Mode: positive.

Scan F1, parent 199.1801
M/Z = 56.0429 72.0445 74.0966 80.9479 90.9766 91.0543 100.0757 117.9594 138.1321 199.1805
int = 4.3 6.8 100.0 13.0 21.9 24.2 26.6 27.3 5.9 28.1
Ion C11H23N2O+, likely [M+H]+ of C11H22N2O; structure open. Likely class: Organic carbonic acids and derivatives. Eluted at 509 s.
Candidates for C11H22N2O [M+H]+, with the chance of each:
27% 3-cyclohexyl-1,1-diethylurea, CCN(CC)C(=O)NC1CCCCC1
73% other
Assigned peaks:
72.0445: C3H6NO+
74.0966: C4H12N+
91.0543: C7H7+
100.0757: C5H10NO+ (loss of C6H13N)
199.1805: C11H23N2O+ precursor

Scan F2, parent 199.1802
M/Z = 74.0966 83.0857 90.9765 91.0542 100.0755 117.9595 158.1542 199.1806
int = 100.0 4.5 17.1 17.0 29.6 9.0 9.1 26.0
Best ion formula, uncertain: C11H23N2O+. Eluted at 530 s.
Candidates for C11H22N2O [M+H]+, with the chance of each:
49% 3-cyclohexyl-1,1-diethylurea, CCN(CC)C(=O)NC1CCCCC1
51% other
Assigned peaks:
74.0966: C4H12N+
83.0857: C6H11+
91.0542: C7H7+
100.0755: C5H10NO+ (loss of C6H13N)
158.1542: C9H20NO+ (loss of C2H3N)
199.1806: C11H23N2O+ precursor

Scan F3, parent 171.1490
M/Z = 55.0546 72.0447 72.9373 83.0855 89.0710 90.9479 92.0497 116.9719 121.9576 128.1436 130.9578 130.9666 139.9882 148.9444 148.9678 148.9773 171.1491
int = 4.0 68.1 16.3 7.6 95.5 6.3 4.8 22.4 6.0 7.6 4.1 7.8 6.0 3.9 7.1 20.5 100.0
Ion C9H19N2O+, likely [M+H]+ of C9H18N2O; structure open. Eluted at 522 s.
Candidates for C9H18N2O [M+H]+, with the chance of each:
31% 3-Cyclohexyl-1,1-dimethylurea, CN(C)C(=O)NC1CCCCC1
69% other
Assigned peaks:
55.0546: C4H7+
72.0447: C3H6NO+ (loss of C6H13N)
83.0855: C6H11+ (loss of C3H8N2O)
89.0710: C3H9N2O+ (loss of C6H10)
92.0497: C6H6N+ (loss of C3H13NO)
128.1436: C8H18N+ (loss of HNCO)
171.1491: C9H19N2O+ precursor

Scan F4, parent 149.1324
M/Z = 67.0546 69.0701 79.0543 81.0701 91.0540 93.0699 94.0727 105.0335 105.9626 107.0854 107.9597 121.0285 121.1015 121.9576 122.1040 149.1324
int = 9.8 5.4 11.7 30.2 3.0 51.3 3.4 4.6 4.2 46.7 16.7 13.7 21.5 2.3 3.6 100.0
The ion is C11H17+. Eluted at 395 s.
Assigned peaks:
67.0546: C5H7+ (loss of C6H10)
69.0701: C5H9+ (loss of C6H8)
79.0543: C6H7+ (loss of C5H10)
81.0701: C6H9+ (loss of C5H8)
91.0540: C7H7+ (loss of C4H10)
93.0699: C7H9+ (loss of C4H8)
107.0854: C8H11+ (loss of C3H6)
121.1015: C9H13+ (loss of C2H4)
149.1324: C11H17+ precursor

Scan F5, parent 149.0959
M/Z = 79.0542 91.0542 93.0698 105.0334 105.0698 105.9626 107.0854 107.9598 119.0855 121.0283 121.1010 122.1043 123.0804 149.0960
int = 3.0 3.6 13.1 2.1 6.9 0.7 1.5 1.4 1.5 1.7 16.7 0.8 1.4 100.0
The ion is C10H13O+. Eluted at 350 s.
Assigned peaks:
79.0542: C6H7+ (loss of C4H6O)
91.0542: C7H7+ (loss of C3H6O)
93.0698: C7H9+ (loss of C3H4O)
105.0334: C7H5O+ (loss of C3H8)
105.0698: C8H9+ (loss of C2H4O)
107.0854: C8H11+ (loss of C2H2O)
119.0855: C9H11+ (loss of CH2O)
121.1010: C9H13+ (loss of CO)
123.0804: C8H11O+ (loss of C2H2)
149.0960: C10H13O+ precursor

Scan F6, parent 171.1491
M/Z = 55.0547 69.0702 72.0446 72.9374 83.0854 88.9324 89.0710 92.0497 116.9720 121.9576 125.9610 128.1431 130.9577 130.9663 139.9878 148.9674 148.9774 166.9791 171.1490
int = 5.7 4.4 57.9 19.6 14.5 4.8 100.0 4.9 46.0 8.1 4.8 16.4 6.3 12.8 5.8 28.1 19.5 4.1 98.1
Ion C9H19N2O+, likely [M+H]+ of C9H18N2O; structure open. Eluted at 512 s.
Candidates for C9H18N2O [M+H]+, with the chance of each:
31% 3-Cyclohexyl-1,1-dimethylurea, CN(C)C(=O)NC1CCCCC1
69% other
Assigned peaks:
55.0547: C4H7+
69.0702: C5H9+
72.0446: C3H6NO+ (loss of C6H13N)
83.0854: C6H11+ (loss of C3H8N2O)
89.0710: C3H9N2O+ (loss of C6H10)
92.0497: C6H6N+ (loss of C3H13NO)
128.1431: C8H18N+ (loss of HNCO)
171.1490: C9H19N2O+ precursor

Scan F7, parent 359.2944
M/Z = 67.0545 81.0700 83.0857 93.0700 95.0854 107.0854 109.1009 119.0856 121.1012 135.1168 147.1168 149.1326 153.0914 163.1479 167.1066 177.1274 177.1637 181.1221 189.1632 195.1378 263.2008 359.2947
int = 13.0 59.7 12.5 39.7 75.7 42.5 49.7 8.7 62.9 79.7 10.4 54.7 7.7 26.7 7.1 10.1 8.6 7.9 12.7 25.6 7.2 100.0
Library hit: Lithocholic acid; C24H40O3; [M+H-H2O]+; C12CCC3CC(O)CCC3(C)C1CCC1(C)C(C(C)CCC(=O)O)CCC21. Eluted at 407 s.
Assigned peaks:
67.0545: C5H7+
81.0700: C6H9+
83.0857: C6H11+
93.0700: C7H9+
95.0854: C7H11+
107.0854: C8H11+
109.1009: C8H13+
119.0856: C9H11+
121.1012: C9H13+
135.1168: C10H15+
147.1168: C11H15+
149.1326: C11H17+
153.0914: C9H13O2+
163.1479: C12H19+
167.1066: C10H15O2+
177.1274: C12H17O+
177.1637: C13H21+
181.1221: C11H17O2+
189.1632: C14H21+
195.1378: C12H19O2+
263.2008: C17H27O2+ (loss of C7H12)
359.2947: C24H39O2+ precursor

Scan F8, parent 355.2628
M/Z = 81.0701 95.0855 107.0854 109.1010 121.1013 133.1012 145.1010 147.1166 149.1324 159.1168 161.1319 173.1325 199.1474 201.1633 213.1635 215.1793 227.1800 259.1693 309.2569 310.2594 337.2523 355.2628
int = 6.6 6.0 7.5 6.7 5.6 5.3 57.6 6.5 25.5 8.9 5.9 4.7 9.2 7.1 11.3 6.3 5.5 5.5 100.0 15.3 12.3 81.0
The ion is C24H35O2+. Likely class: Steroids and steroid derivatives. Eluted at 326 s.
Assigned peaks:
81.0701: C6H9+
95.0855: C7H11+
107.0854: C8H11+
109.1010: C8H13+
121.1013: C9H13+
133.1012: C10H13+
145.1010: C11H13+
147.1166: C11H15+
149.1324: C11H17+
159.1168: C12H15+
161.1319: C12H17+
173.1325: C13H17+
199.1474: C15H19+
201.1633: C15H21+
213.1635: C16H21+
215.1793: C16H23+
227.1800: C17H23+
259.1693: C17H23O2+ (loss of C7H12)
309.2569: C23H33+ (loss of CH2O2)
337.2523: C24H33O+ (loss of H2O)
355.2628: C24H35O2+ precursor

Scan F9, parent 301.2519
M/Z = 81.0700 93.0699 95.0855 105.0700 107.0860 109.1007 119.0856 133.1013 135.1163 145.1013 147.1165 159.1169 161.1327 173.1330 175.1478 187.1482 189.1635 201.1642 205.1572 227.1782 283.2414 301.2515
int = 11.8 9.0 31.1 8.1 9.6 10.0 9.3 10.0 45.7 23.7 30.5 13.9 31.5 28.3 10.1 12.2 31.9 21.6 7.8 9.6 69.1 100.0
The ion is C21H33O+. Likely class: Steroids and steroid derivatives. Eluted at 397 s.
Assigned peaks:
81.0700: C6H9+
93.0699: C7H9+
95.0855: C7H11+
105.0700: C8H9+
107.0860: C8H11+
109.1007: C8H13+
119.0856: C9H11+
133.1013: C10H13+
135.1163: C10H15+
145.1013: C11H13+
147.1165: C11H15+
159.1169: C12H15+
161.1327: C12H17+
173.1330: C13H17+
175.1478: C13H19+
187.1482: C14H19+
189.1635: C14H21+
201.1642: C15H21+
283.2414: C21H31+ (loss of H2O)
301.2515: C21H33O+ precursor

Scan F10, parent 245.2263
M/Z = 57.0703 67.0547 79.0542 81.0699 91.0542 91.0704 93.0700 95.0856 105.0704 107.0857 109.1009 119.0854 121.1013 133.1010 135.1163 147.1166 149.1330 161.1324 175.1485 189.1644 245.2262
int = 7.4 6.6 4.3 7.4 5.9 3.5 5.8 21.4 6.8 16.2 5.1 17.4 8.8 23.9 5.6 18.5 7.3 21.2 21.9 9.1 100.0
The ion is C18H29+. Eluted at 386 s.
Assigned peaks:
57.0703: C4H9+
67.0547: C5H7+
79.0542: C6H7+
81.0699: C6H9+
91.0542: C7H7+
93.0700: C7H9+
95.0856: C7H11+
105.0704: C8H9+
107.0857: C8H11+
109.1009: C8H13+
119.0854: C9H11+
121.1013: C9H13+
133.1010: C10H13+
135.1163: C10H15+
147.1166: C11H15+ (loss of C7H14)
149.1330: C11H17+ (loss of C7H12)
161.1324: C12H17+ (loss of C6H12)
175.1485: C13H19+ (loss of C5H10)
189.1644: C14H21+ (loss of C4H8)
245.2262: C18H29+ precursor

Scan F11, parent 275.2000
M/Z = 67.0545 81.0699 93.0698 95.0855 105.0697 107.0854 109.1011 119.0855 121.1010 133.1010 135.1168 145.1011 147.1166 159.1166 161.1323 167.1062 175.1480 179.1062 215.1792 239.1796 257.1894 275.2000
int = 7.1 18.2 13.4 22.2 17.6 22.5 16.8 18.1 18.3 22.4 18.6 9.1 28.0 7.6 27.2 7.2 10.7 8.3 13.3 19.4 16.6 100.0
The ion is C18H27O2+. Eluted at 346 s.
Assigned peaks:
67.0545: C5H7+
81.0699: C6H9+
93.0698: C7H9+
95.0855: C7H11+
105.0697: C8H9+
107.0854: C8H11+
109.1011: C8H13+
119.0855: C9H11+
121.1010: C9H13+
133.1010: C10H13+
135.1168: C10H15+
145.1011: C11H13+
147.1166: C11H15+
159.1166: C12H15+
161.1323: C12H17+
167.1062: C10H15O2+
175.1480: C13H19+
179.1062: C11H15O2+ (loss of C7H12)
215.1792: C16H23+ (loss of C2H4O2)
239.1796: C18H23+ (loss of 2 H2O)
257.1894: C18H25O+ (loss of H2O)
275.2000: C18H27O2+ precursor

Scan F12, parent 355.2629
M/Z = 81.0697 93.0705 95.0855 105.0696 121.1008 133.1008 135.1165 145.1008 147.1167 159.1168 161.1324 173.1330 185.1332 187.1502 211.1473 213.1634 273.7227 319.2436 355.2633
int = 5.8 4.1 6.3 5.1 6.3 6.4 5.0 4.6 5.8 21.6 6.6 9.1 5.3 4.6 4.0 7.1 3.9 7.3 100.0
The ion is C24H35O2+. Likely class: Steroids and steroid derivatives. Eluted at 337 s.
Assigned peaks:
81.0697: C6H9+
93.0705: C7H9+
95.0855: C7H11+
105.0696: C8H9+
121.1008: C9H13+
133.1008: C10H13+
135.1165: C10H15+
145.1008: C11H13+
147.1167: C11H15+
159.1168: C12H15+
161.1324: C12H17+
173.1330: C13H17+
185.1332: C14H17+
211.1473: C16H19+
213.1634: C16H21+
355.2633: C24H35O2+ precursor

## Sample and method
Species: Rattus
Instrument: Q Exactive
Preparation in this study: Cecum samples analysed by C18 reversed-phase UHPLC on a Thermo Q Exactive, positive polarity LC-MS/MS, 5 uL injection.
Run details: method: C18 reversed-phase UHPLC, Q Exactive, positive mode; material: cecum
Title: SEED - Rat Cecum
Keywords: SEED, CMI, rat, cecum
